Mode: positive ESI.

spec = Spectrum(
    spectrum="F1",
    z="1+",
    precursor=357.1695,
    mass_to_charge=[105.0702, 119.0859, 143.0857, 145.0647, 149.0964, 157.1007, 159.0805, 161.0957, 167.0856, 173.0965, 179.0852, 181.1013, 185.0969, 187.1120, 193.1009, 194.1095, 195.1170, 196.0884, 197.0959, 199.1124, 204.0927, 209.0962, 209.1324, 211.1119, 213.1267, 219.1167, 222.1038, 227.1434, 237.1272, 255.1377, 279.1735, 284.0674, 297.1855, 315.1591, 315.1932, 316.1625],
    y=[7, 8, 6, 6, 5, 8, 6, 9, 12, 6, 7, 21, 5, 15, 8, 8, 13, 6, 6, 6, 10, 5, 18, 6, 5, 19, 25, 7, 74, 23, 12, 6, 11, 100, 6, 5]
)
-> Best ion formula, uncertain: C21H25O5+. Estimated probability 0.88. Collision energy 27.5.
Fragment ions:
- m/z 105.0702 C8H9+
- m/z 119.0859 C9H11+
- m/z 143.0857 C11H11+
- m/z 145.0647 C10H9O+
- m/z 149.0964 C10H13O+
- m/z 157.1007 C12H13+
- m/z 159.0805 C11H11O+
- m/z 161.0957 C11H13O+
- m/z 167.0856 C13H11+
- m/z 173.0965 C12H13O+
- m/z 179.0852 C14H11+
- m/z 181.1013 C14H13+
- m/z 185.0969 C13H13O+
- m/z 187.1120 C13H15O+
- m/z 193.1009 C15H13+
- m/z 195.1170 C15H15+
- m/z 197.0959 C14H13O+
- m/z 199.1124 C14H15O+
- m/z 209.0962 C15H13O+
- m/z 209.1324 C16H17+
- m/z 211.1119 C15H15O+
- m/z 213.1267 C15H17O+
- m/z 219.1167 C17H15+
- m/z 222.1038 C16H14O+•
- m/z 227.1434 C16H19O+
- m/z 237.1272 C17H17O+
- m/z 255.1377 C17H19O2+
- m/z 315.1591 C19H23O4+ (C2H2O lost)

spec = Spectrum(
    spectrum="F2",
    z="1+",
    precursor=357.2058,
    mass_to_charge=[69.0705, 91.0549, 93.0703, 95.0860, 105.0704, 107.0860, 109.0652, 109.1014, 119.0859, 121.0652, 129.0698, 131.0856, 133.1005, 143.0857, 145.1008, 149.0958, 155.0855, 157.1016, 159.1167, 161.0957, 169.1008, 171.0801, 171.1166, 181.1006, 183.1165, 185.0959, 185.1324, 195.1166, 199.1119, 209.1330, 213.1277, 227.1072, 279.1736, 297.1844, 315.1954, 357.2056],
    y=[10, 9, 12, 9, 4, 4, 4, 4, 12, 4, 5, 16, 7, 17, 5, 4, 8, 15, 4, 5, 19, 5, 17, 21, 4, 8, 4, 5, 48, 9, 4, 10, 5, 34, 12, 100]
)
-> Ion formula C22H29O4+; adduct and structure open. Estimated probability 1.00. Collision energy 27.5.
Fragment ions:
- m/z 69.0705 C5H9+
- m/z 91.0549 C7H7+
- m/z 93.0703 C7H9+
- m/z 95.0860 C7H11+
- m/z 105.0704 C8H9+
- m/z 107.0860 C8H11+
- m/z 109.0652 C7H9O+
- m/z 109.1014 C8H13+
- m/z 119.0859 C9H11+
- m/z 121.0652 C8H9O+
- m/z 129.0698 C10H9+
- m/z 131.0856 C10H11+
- m/z 133.1005 C10H13+
- m/z 143.0857 C11H11+
- m/z 145.1008 C11H13+
- m/z 149.0958 C10H13O+
- m/z 155.0855 C12H11+
- m/z 157.1016 C12H13+
- m/z 159.1167 C12H15+
- m/z 161.0957 C11H13O+
- m/z 169.1008 C13H13+
- m/z 171.0801 C12H11O+
- m/z 171.1166 C13H15+
- m/z 181.1006 C14H13+
- m/z 183.1165 C14H15+
- m/z 185.0959 C13H13O+
- m/z 185.1324 C14H17+
- m/z 195.1166 C15H15+
- m/z 199.1119 C14H15O+
- m/z 209.1330 C16H17+
- m/z 213.1277 C15H17O+
- m/z 227.1072 C15H15O2+
- m/z 279.1736 C20H23O+ (C2H6O3 lost)
- m/z 297.1844 C20H25O2+ (C2H4O2 lost)
- m/z 315.1954 C20H27O3+ (C2H2O lost)
- m/z 357.2056 C22H29O4+ precursor

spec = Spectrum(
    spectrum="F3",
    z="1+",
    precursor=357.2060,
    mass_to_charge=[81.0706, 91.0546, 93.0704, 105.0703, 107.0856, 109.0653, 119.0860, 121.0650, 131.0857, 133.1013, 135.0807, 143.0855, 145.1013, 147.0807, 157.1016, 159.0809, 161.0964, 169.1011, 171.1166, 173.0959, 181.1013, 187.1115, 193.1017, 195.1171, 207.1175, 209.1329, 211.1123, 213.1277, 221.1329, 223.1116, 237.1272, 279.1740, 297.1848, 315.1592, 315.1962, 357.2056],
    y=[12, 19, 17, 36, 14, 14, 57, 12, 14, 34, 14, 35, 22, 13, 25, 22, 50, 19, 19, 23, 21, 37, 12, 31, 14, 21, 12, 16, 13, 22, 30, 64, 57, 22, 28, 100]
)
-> Ion formula C22H29O4+; adduct and structure open. Estimated probability 1.00. Collision energy 27.5.
Fragment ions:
- m/z 81.0706 C6H9+
- m/z 91.0546 C7H7+
- m/z 93.0704 C7H9+
- m/z 105.0703 C8H9+
- m/z 107.0856 C8H11+
- m/z 109.0653 C7H9O+
- m/z 119.0860 C9H11+
- m/z 121.0650 C8H9O+
- m/z 131.0857 C10H11+
- m/z 133.1013 C10H13+
- m/z 135.0807 C9H11O+
- m/z 143.0855 C11H11+
- m/z 145.1013 C11H13+
- m/z 147.0807 C10H11O+
- m/z 157.1016 C12H13+
- m/z 159.0809 C11H11O+
- m/z 161.0964 C11H13O+
- m/z 169.1011 C13H13+
- m/z 171.1166 C13H15+
- m/z 173.0959 C12H13O+
- m/z 181.1013 C14H13+
- m/z 187.1115 C13H15O+
- m/z 193.1017 C15H13+
- m/z 195.1171 C15H15+
- m/z 207.1175 C16H15+
- m/z 209.1329 C16H17+
- m/z 211.1123 C15H15O+
- m/z 213.1277 C15H17O+
- m/z 221.1329 C17H17+
- m/z 223.1116 C16H15O+
- m/z 237.1272 C17H17O+
- m/z 279.1740 C20H23O+ (C2H6O3 lost)
- m/z 297.1848 C20H25O2+ (C2H4O2 lost)
- m/z 315.1592 C19H23O4+ (C3H6 lost)
- m/z 315.1962 C20H27O3+ (C2H2O lost)
- m/z 357.2056 C22H29O4+ precursor

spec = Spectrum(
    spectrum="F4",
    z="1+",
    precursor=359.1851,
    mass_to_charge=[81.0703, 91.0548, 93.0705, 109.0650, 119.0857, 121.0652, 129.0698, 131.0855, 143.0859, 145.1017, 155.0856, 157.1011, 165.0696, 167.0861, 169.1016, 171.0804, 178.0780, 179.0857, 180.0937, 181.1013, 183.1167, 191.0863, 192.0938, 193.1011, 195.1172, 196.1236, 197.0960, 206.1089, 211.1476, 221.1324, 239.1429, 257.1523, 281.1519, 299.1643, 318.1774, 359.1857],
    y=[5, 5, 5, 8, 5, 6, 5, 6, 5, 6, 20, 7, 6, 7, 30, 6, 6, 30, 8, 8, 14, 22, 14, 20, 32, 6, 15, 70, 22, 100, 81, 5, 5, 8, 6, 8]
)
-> Ion formula C21H27O5+; adduct and structure open. Estimated probability 1.00. Collision energy 27.5.
Fragment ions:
- m/z 81.0703 C6H9+
- m/z 91.0548 C7H7+
- m/z 93.0705 C7H9+
- m/z 109.0650 C7H9O+
- m/z 119.0857 C9H11+
- m/z 121.0652 C8H9O+
- m/z 129.0698 C10H9+
- m/z 131.0855 C10H11+
- m/z 143.0859 C11H11+
- m/z 145.1017 C11H13+
- m/z 155.0856 C12H11+
- m/z 157.1011 C12H13+
- m/z 165.0696 C13H9+
- m/z 167.0861 C13H11+
- m/z 169.1016 C13H13+
- m/z 171.0804 C12H11O+
- m/z 179.0857 C14H11+
- m/z 181.1013 C14H13+
- m/z 183.1167 C14H15+
- m/z 191.0863 C15H11+
- m/z 192.0938 C15H12+•
- m/z 193.1011 C15H13+
- m/z 195.1172 C15H15+
- m/z 197.0960 C14H13O+
- m/z 206.1089 C16H14+•
- m/z 211.1476 C16H19+
- m/z 221.1324 C17H17+
- m/z 239.1429 C17H19O+
- m/z 299.1643 C19H23O3+ (C2H4O2 lost)
- m/z 359.1857 C21H27O5+ precursor

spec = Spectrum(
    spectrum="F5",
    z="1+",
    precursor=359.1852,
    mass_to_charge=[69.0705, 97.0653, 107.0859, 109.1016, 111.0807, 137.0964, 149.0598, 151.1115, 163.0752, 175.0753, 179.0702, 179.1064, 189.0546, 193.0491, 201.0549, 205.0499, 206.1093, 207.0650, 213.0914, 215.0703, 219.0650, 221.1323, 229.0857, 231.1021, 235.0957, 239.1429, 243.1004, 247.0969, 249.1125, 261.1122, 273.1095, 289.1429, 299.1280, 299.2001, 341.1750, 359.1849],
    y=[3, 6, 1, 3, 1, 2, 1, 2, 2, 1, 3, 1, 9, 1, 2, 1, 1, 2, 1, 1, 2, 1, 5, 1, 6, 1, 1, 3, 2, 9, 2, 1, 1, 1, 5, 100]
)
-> Ion formula C21H27O5+; adduct and structure open. Estimated probability 1.00. Collision energy 27.5.
Fragment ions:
- m/z 69.0705 C5H9+
- m/z 97.0653 C6H9O+
- m/z 107.0859 C8H11+
- m/z 109.1016 C8H13+
- m/z 111.0807 C7H11O+
- m/z 137.0964 C9H13O+
- m/z 149.0598 C9H9O2+
- m/z 151.1115 C10H15O+
- m/z 163.0752 C10H11O2+
- m/z 175.0753 C11H11O2+
- m/z 179.0702 C10H11O3+
- m/z 179.1064 C11H15O2+
- m/z 189.0546 C11H9O3+
- m/z 193.0491 C10H9O4+
- m/z 201.0549 C12H9O3+
- m/z 205.0499 C11H9O4+
- m/z 206.1093 C16H14+•
- m/z 207.0650 C11H11O4+
- m/z 213.0914 C14H13O2+
- m/z 215.0703 C13H11O3+
- m/z 219.0650 C12H11O4+
- m/z 221.1323 C17H17+
- m/z 229.0857 C14H13O3+
- m/z 231.1021 C14H15O3+
- m/z 235.0957 C13H15O4+
- m/z 239.1429 C17H19O+
- m/z 247.0969 C14H15O4+
- m/z 249.1125 C14H17O4+
- m/z 261.1122 C15H17O4+ (C6H10O lost)
- m/z 289.1429 C17H21O4+ (C4H6O lost)
- m/z 299.1280 C18H19O4+ (C3H8O lost)
- m/z 341.1750 C21H25O4+ (H2O lost)
- m/z 359.1849 C21H27O5+ precursor

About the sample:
Organism listed for the study: Taxus wallichiana var. chinensis
Mass spectrometer: Q Exactive
Study: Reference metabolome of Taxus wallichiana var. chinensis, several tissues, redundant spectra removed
